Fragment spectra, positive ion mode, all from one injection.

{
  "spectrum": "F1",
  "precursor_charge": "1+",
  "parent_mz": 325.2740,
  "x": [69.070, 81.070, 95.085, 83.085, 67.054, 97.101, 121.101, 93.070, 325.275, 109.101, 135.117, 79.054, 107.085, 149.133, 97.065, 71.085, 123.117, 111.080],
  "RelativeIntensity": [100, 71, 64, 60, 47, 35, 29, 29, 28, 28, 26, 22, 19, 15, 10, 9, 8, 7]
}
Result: The ion is C20H37O3+. Class: Glycerolipids. Observed at 8.8 min.
Assigned peaks: m/z 325.275 C20H37O3+ precursor | m/z 149.133 C11H17+ | m/z 135.117 C10H15+ | m/z 123.117 C9H15+ | m/z 121.101 C9H13+ | m/z 111.080 C7H11O+ | m/z 109.101 C8H13+ | m/z 107.085 C8H11+ | m/z 97.101 C7H13+ | m/z 97.065 C6H9O+ | m/z 95.085 C7H11+ | m/z 93.070 C7H9+ | m/z 83.085 C6H11+ | m/z 81.070 C6H9+ | m/z 79.054 C6H7+ | m/z 71.085 C5H11+ | m/z 69.070 C5H9+ | m/z 67.054 C5H7+

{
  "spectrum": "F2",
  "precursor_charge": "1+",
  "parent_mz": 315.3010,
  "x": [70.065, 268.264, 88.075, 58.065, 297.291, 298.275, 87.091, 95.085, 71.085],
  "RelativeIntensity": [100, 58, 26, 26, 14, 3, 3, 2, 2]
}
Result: Likely formula C18H38N2O2 ([M+H]+, ion C18H39N2O2+). Observed at 8.8 min.
Assigned peaks: m/z 297.291 C18H37N2O+ (loss of H2O) | m/z 268.264 C17H34NO+ (loss of CH5NO) | m/z 88.075 C4H10NO+ | m/z 70.065 C4H8N+ | m/z 58.065 C3H8N+

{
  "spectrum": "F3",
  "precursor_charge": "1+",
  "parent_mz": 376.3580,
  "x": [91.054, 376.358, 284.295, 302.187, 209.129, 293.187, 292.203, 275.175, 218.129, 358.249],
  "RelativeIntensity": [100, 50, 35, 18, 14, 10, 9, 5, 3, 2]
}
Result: The ion is C25H46NO+. Observed at 8.9 min.
Assigned peaks: m/z 376.358 C25H46NO+ precursor | m/z 284.295 C18H38NO+ (loss of C7H8) | m/z 91.054 C7H7+
Possible structures for C25H46NO [M]+ (probability): 0.12 benzyl-(2-hydroxyhexadecyl)-dimethylazanium, CCCCCCCCCCCCCCC(O)C[N+](C)(C)Cc1ccccc1 | 0.09 C[N+](C)(CCCCCCCCCCCCCCCCO)Cc1ccccc1 (in silico) | 0.79 not listed

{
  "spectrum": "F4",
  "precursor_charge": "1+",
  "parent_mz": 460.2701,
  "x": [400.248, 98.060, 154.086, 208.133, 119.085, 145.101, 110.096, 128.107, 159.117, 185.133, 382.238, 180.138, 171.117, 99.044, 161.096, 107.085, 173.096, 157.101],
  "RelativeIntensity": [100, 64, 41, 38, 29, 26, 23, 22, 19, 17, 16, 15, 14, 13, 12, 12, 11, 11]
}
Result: The ion is C26H38NO6+. Observed at 9.1 min.
Assigned peaks: m/z 400.248 C24H34NO4+ (loss of C2H4O2) | m/z 382.238 C24H32NO3+ (loss of C2H6O3) | m/z 208.133 C12H18NO2+ | m/z 185.133 C14H17+ | m/z 180.138 C11H18NO+ | m/z 173.096 C12H13O+ | m/z 171.117 C13H15+ | m/z 161.096 C11H13O+ | m/z 159.117 C12H15+ | m/z 157.101 C12H13+ | m/z 154.086 C8H12NO2+ | m/z 145.101 C11H13+ | m/z 128.107 C7H14NO+ | m/z 119.085 C9H11+ | m/z 110.096 C7H12N+ | m/z 107.085 C8H11+ | m/z 99.044 C5H7O2+ | m/z 98.060 C5H8NO+
Possible structures (probability): 0.18 CC(=O)OC(C)C=CC(=O)NC1CC(C)C(CC=C(C)C=CC2OCCC3(CO3)C2O)OC1C as [M+H-H2O]+ | 0.13 Spliceostatin E, CC(=O)OC(C)C=CC(=O)NC1CC(C)C(CC=C(C)C=CC2CC(C)=CC(=O)O2)OC1C as [M+H]+ | 0.69 not listed

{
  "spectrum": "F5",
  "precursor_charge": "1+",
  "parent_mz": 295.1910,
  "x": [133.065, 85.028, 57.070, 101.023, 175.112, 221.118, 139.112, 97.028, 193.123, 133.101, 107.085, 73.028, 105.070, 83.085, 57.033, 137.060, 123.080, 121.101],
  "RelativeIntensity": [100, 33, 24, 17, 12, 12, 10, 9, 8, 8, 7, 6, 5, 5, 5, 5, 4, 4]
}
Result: The ion is C17H27O4+. Observed at 9.2 min.
Assigned peaks: m/z 221.118 C13H17O3+ (loss of C4H10O) | m/z 193.123 C12H17O2+ | m/z 175.112 C12H15O+ | m/z 139.112 C9H15O+ | m/z 137.060 C8H9O2+ | m/z 133.065 C9H9O+ | m/z 123.080 C8H11O+ | m/z 121.101 C9H13+ | m/z 107.085 C8H11+ | m/z 105.070 C8H9+ | m/z 101.023 C4H5O3+ | m/z 97.028 C5H5O2+ | m/z 85.028 C4H5O2+ | m/z 83.085 C6H11+ | m/z 73.028 C3H5O2+ | m/z 57.070 C4H9+ | m/z 57.033 C3H5O+

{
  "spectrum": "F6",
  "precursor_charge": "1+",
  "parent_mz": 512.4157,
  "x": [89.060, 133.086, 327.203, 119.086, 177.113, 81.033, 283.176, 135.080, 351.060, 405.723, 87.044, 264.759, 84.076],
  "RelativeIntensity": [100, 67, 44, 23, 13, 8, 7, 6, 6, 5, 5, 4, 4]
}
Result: Likely formula C26H54O8 ([M+NH4]+, ion C26H58NO8+). Class: Organooxygen compounds. Observed at 9.2 min.
Assigned peaks: m/z 177.113 C8H17O4+ | m/z 135.080 C9H11O+ | m/z 119.086 C9H11+ | m/z 89.060 C4H9O2+ | m/z 87.044 C4H7O2+ | m/z 81.033 C5H5O+
Possible structures for C26H54O8 [M+NH4]+ (probability): 0.30 Dodecylheptaglycol, CCCCCCCCCCCCOCCOCCOCCOCCOCCOCCOCCO | 0.05 CCCCCCCCCCC(C)OCCOCCOCCOCCOCCOCCOCCO (in silico) | 0.65 not listed

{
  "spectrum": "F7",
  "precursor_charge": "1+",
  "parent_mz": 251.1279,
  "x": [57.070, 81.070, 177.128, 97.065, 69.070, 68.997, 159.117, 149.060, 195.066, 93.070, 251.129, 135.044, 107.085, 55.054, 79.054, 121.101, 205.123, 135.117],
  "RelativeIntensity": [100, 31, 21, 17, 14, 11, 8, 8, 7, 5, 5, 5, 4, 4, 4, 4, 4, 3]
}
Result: Likely formula C14H18O4 ([M+H]+, ion C14H19O4+). Observed at 9.3 min.
Assigned peaks: m/z 251.129 C14H19O4+ precursor | m/z 195.066 C10H11O4+ (loss of C4H8) | m/z 177.128 C12H17O+ (loss of C2H2O3) | m/z 159.117 C12H15+ (loss of C2H4O4) | m/z 149.060 C9H9O2+ | m/z 135.044 C8H7O2+ | m/z 97.065 C6H9O+ | m/z 93.070 C7H9+ | m/z 81.070 C6H9+ | m/z 69.070 C5H9+ | m/z 68.997 C3HO2+ | m/z 57.070 C4H9+
Possible structures for C14H18O4 [M+H]+ (probability): 0.10 3,6-ditert-butylfuro[3,2-b]furan-2,5-dione, CC(C)(C)C1=C2OC(=O)C(C(C)(C)C)=C2OC1=O | 0.07 1,4-ditert-butylfuro[3,4-c]furan-3,6-dione, CC(C)(C)C1=C2C(=O)OC(C(C)(C)C)=C2C(=O)O1 | 0.06 C=CC1(C)COC(=O)C12OC(C(C)CC)=CC2=O | 0.77 not listed

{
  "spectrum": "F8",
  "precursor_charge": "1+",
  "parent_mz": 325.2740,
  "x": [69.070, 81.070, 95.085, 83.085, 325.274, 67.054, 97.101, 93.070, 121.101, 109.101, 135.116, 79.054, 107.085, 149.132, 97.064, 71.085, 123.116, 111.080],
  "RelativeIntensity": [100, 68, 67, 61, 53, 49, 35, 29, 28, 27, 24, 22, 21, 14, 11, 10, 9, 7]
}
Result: The ion is C20H37O3+. Class: Glycerolipids. Observed at 9.3 min.
Assigned peaks: m/z 325.274 C20H37O3+ precursor | m/z 149.132 C11H17+ | m/z 135.116 C10H15+ | m/z 123.116 C9H15+ | m/z 121.101 C9H13+ | m/z 111.080 C7H11O+ | m/z 109.101 C8H13+ | m/z 107.085 C8H11+ | m/z 97.101 C7H13+ | m/z 97.064 C6H9O+ | m/z 95.085 C7H11+ | m/z 93.070 C7H9+ | m/z 83.085 C6H11+ | m/z 81.070 C6H9+ | m/z 79.054 C6H7+ | m/z 71.085 C5H11+ | m/z 69.070 C5H9+ | m/z 67.054 C5H7+

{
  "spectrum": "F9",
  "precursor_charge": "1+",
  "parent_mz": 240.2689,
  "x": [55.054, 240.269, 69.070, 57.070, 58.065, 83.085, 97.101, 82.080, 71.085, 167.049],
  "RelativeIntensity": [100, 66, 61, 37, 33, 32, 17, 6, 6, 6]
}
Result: Likely formula C16H33N ([M+H]+, ion C16H34N+). Observed at 9.3 min.
Assigned peaks: m/z 240.269 C16H34N+ precursor | m/z 97.101 C7H13+ | m/z 83.085 C6H11+ | m/z 71.085 C5H11+ | m/z 69.070 C5H9+ | m/z 58.065 C3H8N+ | m/z 57.070 C4H9+ | m/z 55.054 C4H7+
Possible structures for C16H33N [M+H]+ (probability): 0.36 2-decyl-6-methylpiperidine, CCCCCCCCCCC1CCCC(C)N1 | 0.09 hexadec-7-en-1-amine, CCCCCCCCC=CCCCCCCN | 0.55 not listed

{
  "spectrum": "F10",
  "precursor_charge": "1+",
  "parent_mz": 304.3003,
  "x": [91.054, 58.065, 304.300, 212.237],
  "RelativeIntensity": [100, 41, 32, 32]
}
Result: Benzododecinium, CCCCCCCCCCCC[N+](C)(C)Cc1ccccc1 or a close isomer (C21H38N, [M]+). Class: Benzene and substituted derivatives. Observed at 9.3 min.
Assigned peaks: m/z 304.300 C21H38N+ precursor | m/z 212.237 C14H30N+ (loss of C7H8) | m/z 91.054 C7H7+ | m/z 58.065 C3H8N+
Possible structures for C21H38N [M]+ (probability): 0.97 Benzododecinium, CCCCCCCCCCCC[N+](C)(C)Cc1ccccc1 | 0.03 not listed

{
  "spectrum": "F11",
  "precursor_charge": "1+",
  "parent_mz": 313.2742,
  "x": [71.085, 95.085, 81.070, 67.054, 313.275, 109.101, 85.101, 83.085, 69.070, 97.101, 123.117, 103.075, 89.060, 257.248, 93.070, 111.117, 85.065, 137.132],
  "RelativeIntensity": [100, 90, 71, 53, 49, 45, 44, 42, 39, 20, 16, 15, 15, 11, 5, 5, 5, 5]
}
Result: The ion is C19H37O3+. Observed at 9.3 min.
Assigned peaks: m/z 313.275 C19H37O3+ precursor | m/z 257.248 C16H33O2+ (loss of C3H4O) | m/z 137.132 C10H17+ | m/z 123.117 C9H15+ | m/z 111.117 C8H15+ | m/z 109.101 C8H13+ | m/z 103.075 C5H11O2+ | m/z 97.101 C7H13+ | m/z 95.085 C7H11+ | m/z 93.070 C7H9+ | m/z 85.101 C6H13+ | m/z 85.065 C5H9O+ | m/z 83.085 C6H11+ | m/z 81.070 C6H9+ | m/z 71.085 C5H11+ | m/z 69.070 C5H9+ | m/z 67.054 C5H7+

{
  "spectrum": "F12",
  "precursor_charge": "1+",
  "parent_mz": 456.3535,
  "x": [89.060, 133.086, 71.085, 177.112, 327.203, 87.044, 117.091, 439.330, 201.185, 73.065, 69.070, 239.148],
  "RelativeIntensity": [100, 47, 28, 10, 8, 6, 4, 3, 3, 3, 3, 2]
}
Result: Likely formula C22H46O8 ([M+NH4]+, ion C22H50NO8+). Class: Organooxygen compounds. Observed at 9.4 min.
Assigned peaks: m/z 177.112 C8H17O4+ | m/z 89.060 C4H9O2+ | m/z 87.044 C4H7O2+ | m/z 71.085 C5H11+
Possible structures for C22H46O8 [M+NH4]+ (probability): 0.47 CCCCCCCCOCCOCCOCCOCCOCCOCCOCCO | 0.09 CCCCC(CC)COCCOCCOCCOCCOCCOCCOCCO | 0.44 not listed

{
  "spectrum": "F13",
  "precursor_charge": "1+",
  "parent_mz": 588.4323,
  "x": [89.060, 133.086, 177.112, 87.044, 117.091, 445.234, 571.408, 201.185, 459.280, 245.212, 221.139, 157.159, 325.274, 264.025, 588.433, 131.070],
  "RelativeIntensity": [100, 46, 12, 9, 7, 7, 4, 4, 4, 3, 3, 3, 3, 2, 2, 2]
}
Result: Likely formula C28H58O11 ([M+NH4]+, ion C28H62NO11+). Observed at 9.4 min.
Assigned peaks: m/z 588.433 C28H62NO11+ precursor | m/z 177.112 C8H17O4+ | m/z 117.091 C6H13O2+ | m/z 89.060 C4H9O2+ | m/z 87.044 C4H7O2+
Possible structures for C28H58O11 [M+NH4]+ (probability): 0.35 CCCCCCCCOCCOCCOCCOCCOCCOCCOCCOCCOCCOCCO | 0.07 CCCCC(CC)COCCOCCOCCOCCOCCOCCOCCOCCOCCOCCO | 0.58 not listed

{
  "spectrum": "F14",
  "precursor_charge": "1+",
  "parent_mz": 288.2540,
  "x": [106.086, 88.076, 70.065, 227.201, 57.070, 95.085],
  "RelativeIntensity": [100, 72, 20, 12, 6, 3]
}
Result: Lauryl diethanolamide, C16H33NO3, [M+H]+, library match (level 2). SMILES CCCCCCCCCCCC(=O)N(CCO)CCO Chain, branch and double-bond positions are not determined. Compound class: Lipids and lipid-like molecules / Fatty Acyls. Observed at 9.4 min.
Assigned peaks: m/z 227.201 C14H27O2+ (loss of C2H7NO) | m/z 106.086 C4H12NO2+ | m/z 95.085 C7H11+ | m/z 88.076 C4H10NO+ | m/z 70.065 C4H8N+ | m/z 57.070 C4H9+

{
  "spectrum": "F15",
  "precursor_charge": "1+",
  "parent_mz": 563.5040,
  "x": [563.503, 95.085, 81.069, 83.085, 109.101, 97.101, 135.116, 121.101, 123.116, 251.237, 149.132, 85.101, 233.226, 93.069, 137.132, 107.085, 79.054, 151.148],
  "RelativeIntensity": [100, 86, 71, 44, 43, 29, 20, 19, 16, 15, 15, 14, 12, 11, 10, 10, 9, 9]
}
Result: The ion is C36H67O4+. Class: Glycerolipids. Observed at 9.4 min.
Assigned peaks: m/z 563.503 C36H67O4+ precursor | m/z 251.237 C17H31O+ | m/z 233.226 C17H29+ | m/z 151.148 C11H19+ | m/z 149.132 C11H17+ | m/z 137.132 C10H17+ | m/z 135.116 C10H15+ | m/z 123.116 C9H15+ | m/z 121.101 C9H13+ | m/z 109.101 C8H13+ | m/z 107.085 C8H11+ | m/z 97.101 C7H13+ | m/z 95.085 C7H11+ | m/z 93.069 C7H9+ | m/z 85.101 C6H13+ | m/z 83.085 C6H11+ | m/z 81.069 C6H9+ | m/z 79.054 C6H7+

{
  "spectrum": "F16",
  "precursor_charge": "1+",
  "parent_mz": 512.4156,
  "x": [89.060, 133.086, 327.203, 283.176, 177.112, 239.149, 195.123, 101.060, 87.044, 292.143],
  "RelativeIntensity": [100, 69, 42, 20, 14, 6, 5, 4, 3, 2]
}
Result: Likely formula C26H54O8 ([M+NH4]+, ion C26H58NO8+). Observed at 9.7 min.
Assigned peaks: m/z 239.149 C10H23O6+ | m/z 195.123 C8H19O5+ | m/z 177.112 C8H17O4+ | m/z 101.060 C5H9O2+ | m/z 89.060 C4H9O2+
Possible structures for C26H54O8 [M+NH4]+ (probability): 0.30 Dodecylheptaglycol, CCCCCCCCCCCCOCCOCCOCCOCCOCCOCCOCCO | 0.05 CCCCCCCCCCC(C)OCCOCCOCCOCCOCCOCCOCCO (in silico) | 0.65 not listed

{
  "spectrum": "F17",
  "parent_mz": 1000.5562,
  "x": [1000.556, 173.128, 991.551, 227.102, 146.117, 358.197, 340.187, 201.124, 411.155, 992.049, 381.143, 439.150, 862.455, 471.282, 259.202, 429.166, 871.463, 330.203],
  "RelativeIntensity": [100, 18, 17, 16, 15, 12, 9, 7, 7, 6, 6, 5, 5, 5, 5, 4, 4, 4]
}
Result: No annotation. Observed at 9.7 min.

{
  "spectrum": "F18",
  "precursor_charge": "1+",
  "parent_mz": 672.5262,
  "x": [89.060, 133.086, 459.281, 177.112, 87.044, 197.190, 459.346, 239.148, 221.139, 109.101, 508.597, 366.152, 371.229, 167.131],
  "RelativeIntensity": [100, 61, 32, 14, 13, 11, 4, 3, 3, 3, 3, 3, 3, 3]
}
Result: Likely formula C34H70O11 ([M+NH4]+, ion C34H74NO11+). Class: Organooxygen compounds. Observed at 9.8 min.
Assigned peaks: m/z 459.281 C20H43O11+ | m/z 197.190 C13H25O+ | m/z 177.112 C8H17O4+ | m/z 89.060 C4H9O2+ | m/z 87.044 C4H7O2+
Possible structures for C34H70O11 [M+NH4]+ (probability): 0.28 CCCCCCCCCCCCCCOCCOCCOCCOCCOCCOCCOCCOCCOCCOCCO | 0.05 CCCCCCCCCCCCC(C)OCCOCCOCCOCCOCCOCCOCCOCCOCCOCCO (in silico) | 0.67 not listed

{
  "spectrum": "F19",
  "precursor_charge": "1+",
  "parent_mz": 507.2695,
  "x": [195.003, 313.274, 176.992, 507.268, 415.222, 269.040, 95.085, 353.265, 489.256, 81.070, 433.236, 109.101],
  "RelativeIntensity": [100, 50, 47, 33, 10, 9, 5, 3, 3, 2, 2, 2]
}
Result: [M+Na]+ of LPG 16:0, C22H45O9P. Observed at 9.9 min.
Assigned peaks: m/z 507.268 C22H45NaO9P+ precursor | m/z 415.222 C19H37NaO6P+ (loss of C3H8O3) | m/z 313.274 C19H37O3+ | m/z 269.040 C6H15NaO8P+ | m/z 195.003 C3H9NaO6P+ | m/z 176.992 C3H7NaO5P+ | m/z 95.085 C7H11+

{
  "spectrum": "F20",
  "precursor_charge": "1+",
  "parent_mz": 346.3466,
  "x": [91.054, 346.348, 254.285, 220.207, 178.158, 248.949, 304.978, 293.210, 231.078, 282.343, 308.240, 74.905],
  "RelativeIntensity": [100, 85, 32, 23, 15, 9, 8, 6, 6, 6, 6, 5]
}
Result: Likely formula C24H44N ([M]+, ion C24H44N+). Class: Benzene and substituted derivatives. Observed at 9.9 min.
Assigned peaks: m/z 346.348 C24H44N+ precursor | m/z 220.207 C15H26N+ | m/z 178.158 C12H20N+ | m/z 91.054 C7H7+
Possible structures for C24H44N [M]+ (probability): 0.45 benzyl-dimethyl-pentadecylazanium, CCCCCCCCCCCCCCC[N+](C)(C)Cc1ccccc1 | 0.03 benzyl-bis(2-ethylhexyl)-methylazanium, CCCCC(CC)C[N+](C)(Cc1ccccc1)CC(CC)CCCC | 0.52 not listed

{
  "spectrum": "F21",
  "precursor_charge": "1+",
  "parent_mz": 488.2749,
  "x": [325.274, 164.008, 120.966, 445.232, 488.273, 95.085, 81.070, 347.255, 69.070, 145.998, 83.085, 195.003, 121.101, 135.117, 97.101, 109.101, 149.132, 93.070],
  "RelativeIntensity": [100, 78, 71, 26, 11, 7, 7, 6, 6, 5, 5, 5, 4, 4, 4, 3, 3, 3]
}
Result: Likely formula C22H44NO7P ([M+Na]+, ion C22H44NNaO7P+). Observed at 10.0 min.
Assigned peaks: m/z 488.273 C22H44NNaO7P+ precursor | m/z 445.232 C20H39NaO7P+ (loss of C2H5N) | m/z 347.255 C20H36NaO3+ | m/z 325.274 C20H37O3+ | m/z 195.003 C3H9NaO6P+ | m/z 164.008 C2H8NNaO4P+ | m/z 145.998 C2H6NNaO3P+ | m/z 135.117 C10H15+ | m/z 121.101 C9H13+ | m/z 95.085 C7H11+ | m/z 83.085 C6H11+ | m/z 81.070 C6H9+ | m/z 69.070 C5H9+

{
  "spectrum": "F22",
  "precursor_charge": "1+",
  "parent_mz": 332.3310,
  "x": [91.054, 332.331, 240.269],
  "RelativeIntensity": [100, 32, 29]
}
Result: Benzyl-dimethyl-tetradecylammonium, CCCCCCCCCCCCCC[N+](C)(C)Cc1ccccc1 or a close isomer (C23H42N, [M]+). Class: Benzene and substituted derivatives. Observed at 10.1 min.
Assigned peaks: m/z 332.331 C23H42N+ precursor | m/z 240.269 C16H34N+ (loss of C7H8) | m/z 91.054 C7H7+
Possible structures for C23H42N [M]+ (probability): 0.97 Benzyl-dimethyl-tetradecylammonium, CCCCCCCCCCCCCC[N+](C)(C)Cc1ccccc1 | 0.03 not listed

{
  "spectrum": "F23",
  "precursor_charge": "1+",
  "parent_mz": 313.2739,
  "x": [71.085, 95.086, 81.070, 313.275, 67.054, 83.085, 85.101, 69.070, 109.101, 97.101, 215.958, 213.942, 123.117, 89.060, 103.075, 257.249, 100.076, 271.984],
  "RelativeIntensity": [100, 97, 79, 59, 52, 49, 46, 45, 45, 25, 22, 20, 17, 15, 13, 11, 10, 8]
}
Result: The ion is C19H37O3+. Observed at 10.1 min.
Assigned peaks: m/z 313.275 C19H37O3+ precursor | m/z 123.117 C9H15+ | m/z 109.101 C8H13+ | m/z 103.075 C5H11O2+ | m/z 97.101 C7H13+ | m/z 95.086 C7H11+ | m/z 85.101 C6H13+ | m/z 83.085 C6H11+ | m/z 81.070 C6H9+ | m/z 71.085 C5H11+ | m/z 69.070 C5H9+ | m/z 67.054 C5H7+

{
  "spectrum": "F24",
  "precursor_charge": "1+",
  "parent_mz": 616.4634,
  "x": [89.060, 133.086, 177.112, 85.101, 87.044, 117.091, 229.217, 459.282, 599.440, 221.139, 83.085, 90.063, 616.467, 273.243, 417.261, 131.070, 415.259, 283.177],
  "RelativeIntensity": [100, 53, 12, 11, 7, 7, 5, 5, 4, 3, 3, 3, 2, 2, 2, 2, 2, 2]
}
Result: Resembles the [M+NH4]+ spectrum of Polidocanol (CCCCCCCCCCCCOCCOCCOCCOCCOCCOCCOCCOCCOCCO, m/z 600.4681); the precursor differs by +O. 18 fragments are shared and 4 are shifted. Likely C30H62O11, observed as [M+NH4]+. Probably an extra oxygen (hydroxylated or oxidized form); the site is not known. The scaffold is a hypothesis. Observed at 10.2 min.
Assigned peaks: m/z 616.467 C30H66NO11+ precursor | m/z 273.243 C16H33O3+ | m/z 221.139 C10H21O5+ | m/z 177.112 C8H17O4+ | m/z 131.070 C6H11O3+ | m/z 117.091 C6H13O2+ | m/z 89.060 C4H9O2+ | m/z 87.044 C4H7O2+ | m/z 85.101 C6H13+ | m/z 83.085 C6H11+

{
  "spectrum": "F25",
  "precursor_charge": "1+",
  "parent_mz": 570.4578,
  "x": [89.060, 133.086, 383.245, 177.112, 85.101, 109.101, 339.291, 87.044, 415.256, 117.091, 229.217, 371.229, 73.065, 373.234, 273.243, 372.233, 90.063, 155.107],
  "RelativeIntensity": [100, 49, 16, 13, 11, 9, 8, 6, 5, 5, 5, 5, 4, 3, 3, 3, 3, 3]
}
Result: Likely formula C29H60O9 ([M+NH4]+, ion C29H64NO9+). Observed at 10.2 min.
Assigned peaks: m/z 177.112 C8H17O4+ | m/z 117.091 C6H13O2+ | m/z 109.101 C8H13+ | m/z 89.060 C4H9O2+ | m/z 87.044 C4H7O2+ | m/z 85.101 C6H13+
Possible structures for C29H60O9 [M+NH4]+ (probability): 0.26 CCCCCCCCCCCC(C)OCCOCCOCCOCCOCCOCCOCCOCCO | 0.14 CCCCCCCCCCCCCOCCOCCOCCOCCOCCOCCOCCOCCO | 0.04 CCCCCCCCCCC(CC)OCCOCCOCCOCCOCCOCCOCCOCCO (in silico) | 0.03 CCCCCCC(CCCCCC)OCCOCCOCCOCCOCCOCCOCCOCCO (in silico) | 0.53 not listed

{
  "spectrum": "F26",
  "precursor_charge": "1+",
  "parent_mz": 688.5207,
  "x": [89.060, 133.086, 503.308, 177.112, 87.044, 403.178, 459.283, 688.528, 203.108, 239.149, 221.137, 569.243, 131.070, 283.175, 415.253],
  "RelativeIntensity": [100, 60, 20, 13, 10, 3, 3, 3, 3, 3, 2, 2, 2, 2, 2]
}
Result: Likely formula C34H70O12 ([M+NH4]+, ion C34H74NO12+). Observed at 10.2 min.
Assigned peaks: m/z 503.308 C22H47O12+ | m/z 177.112 C8H17O4+ | m/z 89.060 C4H9O2+ | m/z 87.044 C4H7O2+
Possible structures for C34H70O12 [M+NH4]+ (probability): 0.36 CCCCCCCCCCCCOCCOCCOCCOCCOCCOCCOCCOCCOCCOCCOCCO | 0.04 CCCCCCCCCCC(C)OCCOCCOCCOCCOCCOCCOCCOCCOCCOCCOCCO (in silico) | 0.60 not listed

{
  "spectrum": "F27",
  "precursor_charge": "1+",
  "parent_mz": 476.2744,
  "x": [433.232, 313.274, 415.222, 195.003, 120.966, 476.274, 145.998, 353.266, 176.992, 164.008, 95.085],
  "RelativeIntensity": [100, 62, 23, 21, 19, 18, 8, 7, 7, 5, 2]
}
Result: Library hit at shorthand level: LPE 16:0 | C21H44NO7P | [M+Na]+. (lysophosphatidylethanolamine). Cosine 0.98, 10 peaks. Observed at 10.3 min.
Assigned peaks: m/z 476.274 C21H44NNaO7P+ precursor | m/z 433.232 C19H39NaO7P+ (loss of C2H5N) | m/z 415.222 C19H37NaO6P+ (loss of C2H7NO) | m/z 353.266 C19H38NaO4+ | m/z 313.274 C19H37O3+ | m/z 195.003 C3H9NaO6P+ | m/z 176.992 C3H7NaO5P+ | m/z 164.008 C2H8NNaO4P+ | m/z 145.998 C2H6NNaO3P+

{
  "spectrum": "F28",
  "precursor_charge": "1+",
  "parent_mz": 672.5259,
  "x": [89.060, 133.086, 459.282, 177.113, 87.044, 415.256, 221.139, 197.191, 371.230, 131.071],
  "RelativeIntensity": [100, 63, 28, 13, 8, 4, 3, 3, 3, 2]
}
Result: Likely formula C34H70O11 ([M+NH4]+, ion C34H74NO11+). Observed at 10.3 min.
Assigned peaks: m/z 177.113 C8H17O4+ | m/z 89.060 C4H9O2+ | m/z 87.044 C4H7O2+
Possible structures for C34H70O11 [M+NH4]+ (probability): 0.28 CCCCCCCCCCCCCCOCCOCCOCCOCCOCCOCCOCCOCCOCCOCCO | 0.05 CCCCCCCCCCCCC(C)OCCOCCOCCOCCOCCOCCOCCOCCOCCOCCO (in silico) | 0.67 not listed

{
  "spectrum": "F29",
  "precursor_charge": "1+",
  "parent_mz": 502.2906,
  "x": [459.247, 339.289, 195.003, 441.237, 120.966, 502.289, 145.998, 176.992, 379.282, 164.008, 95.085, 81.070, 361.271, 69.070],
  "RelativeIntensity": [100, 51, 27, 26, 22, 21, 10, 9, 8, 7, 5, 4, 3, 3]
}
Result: [M+Na]+ of LPE 18:1, C23H46NO7P; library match, given at the level the spectrum supports. The chain is known only by its carbons and double bonds. Observed at 10.4 min.
Assigned peaks: m/z 502.289 C23H46NNaO7P+ precursor | m/z 459.247 C21H41NaO7P+ (loss of C2H5N) | m/z 441.237 C21H39NaO6P+ (loss of C2H7NO) | m/z 379.282 C21H40NaO4+ | m/z 339.289 C21H39O3+ | m/z 195.003 C3H9NaO6P+ | m/z 176.992 C3H7NaO5P+ | m/z 164.008 C2H8NNaO4P+ | m/z 145.998 C2H6NNaO3P+ | m/z 95.085 C7H11+ | m/z 81.070 C6H9+

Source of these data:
Species: Burkholderia
Mass spectrometer: Orbitrap ID-X
Study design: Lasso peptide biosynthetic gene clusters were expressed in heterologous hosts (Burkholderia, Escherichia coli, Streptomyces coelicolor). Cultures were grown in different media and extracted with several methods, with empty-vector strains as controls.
Run details: extract: methanol pellet extraction; method: Orbitrap ID-X LC-MS/MS
Project: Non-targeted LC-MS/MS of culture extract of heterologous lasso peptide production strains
